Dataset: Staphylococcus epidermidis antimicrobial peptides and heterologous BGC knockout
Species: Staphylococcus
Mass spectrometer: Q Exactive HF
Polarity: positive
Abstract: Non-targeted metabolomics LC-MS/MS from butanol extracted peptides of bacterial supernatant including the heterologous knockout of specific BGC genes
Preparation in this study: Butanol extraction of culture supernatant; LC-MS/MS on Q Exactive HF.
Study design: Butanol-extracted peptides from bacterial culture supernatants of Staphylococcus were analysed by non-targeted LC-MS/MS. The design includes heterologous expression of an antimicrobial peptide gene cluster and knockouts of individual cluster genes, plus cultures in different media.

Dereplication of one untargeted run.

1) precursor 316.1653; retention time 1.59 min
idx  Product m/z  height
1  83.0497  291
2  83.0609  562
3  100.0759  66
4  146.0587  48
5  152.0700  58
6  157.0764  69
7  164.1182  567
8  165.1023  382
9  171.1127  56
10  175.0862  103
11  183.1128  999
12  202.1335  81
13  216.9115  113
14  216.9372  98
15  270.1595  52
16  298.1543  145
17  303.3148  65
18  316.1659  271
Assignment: Ion formula C17H22N3O3+; adduct and structure open.
Peak formulas, by exact mass: m/z 316.1659 precursor; m/z 202.1335 C12H16N3+; m/z 183.1128 C9H15N2O2+; m/z 175.0862 C10H11N2O+; m/z 171.1127 C8H15N2O2+; m/z 165.1023 C9H13N2O+; m/z 164.1182 C9H14N3+; m/z 157.0764 C10H9N2+; m/z 152.0700 C8H10NO2+; m/z 100.0759 C5H10NO+; m/z 83.0609 C4H7N2+; m/z 83.0497 C5H7O+

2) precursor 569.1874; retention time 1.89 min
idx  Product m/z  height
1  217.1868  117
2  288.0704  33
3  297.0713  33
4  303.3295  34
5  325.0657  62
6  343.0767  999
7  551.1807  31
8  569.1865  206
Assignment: Precursor ion composition C26H27F2N8O3S+; no structure assigned.

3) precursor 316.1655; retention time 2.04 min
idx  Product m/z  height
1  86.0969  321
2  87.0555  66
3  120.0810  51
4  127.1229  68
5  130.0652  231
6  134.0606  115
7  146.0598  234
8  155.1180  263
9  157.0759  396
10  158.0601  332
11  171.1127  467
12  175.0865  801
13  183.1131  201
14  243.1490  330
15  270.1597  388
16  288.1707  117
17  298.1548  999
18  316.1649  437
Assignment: C17H21N3O3, [M+H]+, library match (level 2). SMILES CC(C)CC1NC(=O)C2CC3(O)c4ccccc4NC3N2C1=O A positional isomer or stereoisomer could give the same spectrum. (Organoheterocyclic compounds > Indoles and derivatives).
Peak formulas, by exact mass: m/z 316.1649 precursor; m/z 298.1548 C17H20N3O2+ (loss of H2O); m/z 288.1707 C16H22N3O2+ (loss of CO); m/z 243.1490 C15H19N2O+ (loss of C2H3NO2); m/z 183.1131 C9H15N2O2+; m/z 175.0865 C10H11N2O+; m/z 171.1127 C8H15N2O2+; m/z 158.0601 C10H8NO+; m/z 157.0759 C10H9N2+; m/z 155.1180 C8H15N2O+; m/z 146.0598 C9H8NO+; m/z 134.0606 C8H8NO+; m/z 130.0652 C9H8N+; m/z 127.1229 C7H15N2+; m/z 120.0810 C8H10N+; m/z 86.0969 C5H12N+

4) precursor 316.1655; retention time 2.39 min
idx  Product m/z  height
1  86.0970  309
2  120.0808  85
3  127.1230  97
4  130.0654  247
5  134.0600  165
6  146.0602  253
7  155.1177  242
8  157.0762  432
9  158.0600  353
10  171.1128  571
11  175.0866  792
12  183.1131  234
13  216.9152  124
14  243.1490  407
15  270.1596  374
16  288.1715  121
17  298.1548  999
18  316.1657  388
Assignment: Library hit: CC(C)CC1NC(=O)C2CC3(O)c4ccccc4NC3N2C1=O; C17H21N3O3; [M+H]+. Regioisomers cannot be ruled out by MS2. Class: Organoheterocyclic compounds > Indoles and derivatives.
Peak formulas, by exact mass: m/z 316.1657 precursor; m/z 298.1548 C17H20N3O2+ (loss of H2O); m/z 288.1715 C16H22N3O2+ (loss of CO); m/z 243.1490 C15H19N2O+ (loss of C2H3NO2); m/z 183.1131 C9H15N2O2+; m/z 175.0866 C10H11N2O+; m/z 171.1128 C8H15N2O2+; m/z 158.0600 C10H8NO+; m/z 157.0762 C10H9N2+; m/z 155.1177 C8H15N2O+; m/z 146.0602 C9H8NO+; m/z 134.0600 C8H8NO+; m/z 130.0654 C9H8N+; m/z 127.1230 C7H15N2+; m/z 120.0808 C8H10N+; m/z 86.0970 C5H12N+

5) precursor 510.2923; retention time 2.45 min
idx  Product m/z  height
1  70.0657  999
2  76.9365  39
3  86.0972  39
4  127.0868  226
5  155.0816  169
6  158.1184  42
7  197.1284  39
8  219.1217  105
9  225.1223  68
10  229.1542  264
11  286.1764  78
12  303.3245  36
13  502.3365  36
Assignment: Likely formula C24H39N5O7 ([M+H]+, ion C24H40N5O7+). Likely class: Polypeptides.
Peak formulas, by exact mass: m/z 286.1764 C13H24N3O4+; m/z 158.1184 C8H16NO2+; m/z 155.0816 C7H11N2O2+; m/z 127.0868 C6H11N2O+; m/z 70.0657 C4H8N+

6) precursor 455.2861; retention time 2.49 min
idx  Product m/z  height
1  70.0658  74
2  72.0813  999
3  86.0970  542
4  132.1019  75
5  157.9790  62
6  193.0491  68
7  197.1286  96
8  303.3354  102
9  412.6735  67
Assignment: Ion formula C22H39N4O6+; adduct and structure open.
Peak formulas, by exact mass: m/z 197.1286 C10H17N2O2+; m/z 132.1019 C6H14NO2+; m/z 86.0970 C5H12N+; m/z 72.0813 C4H10N+; m/z 70.0658 C4H8N+

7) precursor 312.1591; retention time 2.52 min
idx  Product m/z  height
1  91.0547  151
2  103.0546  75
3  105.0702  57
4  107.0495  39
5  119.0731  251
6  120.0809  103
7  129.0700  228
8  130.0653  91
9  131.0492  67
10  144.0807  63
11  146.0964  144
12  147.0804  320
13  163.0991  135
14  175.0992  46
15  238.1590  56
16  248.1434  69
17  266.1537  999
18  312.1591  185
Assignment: Likely formula C19H21NO3 ([M+H]+, ion C19H22NO3+).
Peak formulas, by exact mass: m/z 312.1591 precursor; m/z 266.1537 C18H20NO+ (loss of CH2O2); m/z 248.1434 C18H18N+ (loss of CH2O2 + H2O); m/z 238.1590 C17H20N+ (loss of C2H2O3); m/z 163.0991 C10H13NO+•; m/z 147.0804 C10H11O+; m/z 146.0964 C10H12N+; m/z 144.0807 C10H10N+; m/z 131.0492 C9H7O+; m/z 130.0653 C9H8N+; m/z 129.0700 C10H9+; m/z 120.0809 C8H10N+; m/z 119.0731 C8H9N+•; m/z 105.0702 C8H9+; m/z 103.0546 C8H7+; m/z 91.0547 C7H7+

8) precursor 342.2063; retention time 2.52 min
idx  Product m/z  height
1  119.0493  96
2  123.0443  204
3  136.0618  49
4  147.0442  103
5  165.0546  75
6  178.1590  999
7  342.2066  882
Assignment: Ion formula C21H28NO3+; adduct and structure open. Likely class: Phenylpropanoic acids.
Peak formulas, by exact mass: m/z 342.2066 precursor; m/z 178.1590 C12H20N+; m/z 165.0546 C9H9O3+; m/z 147.0442 C9H7O2+; m/z 123.0443 C7H7O2+; m/z 119.0493 C8H7O+
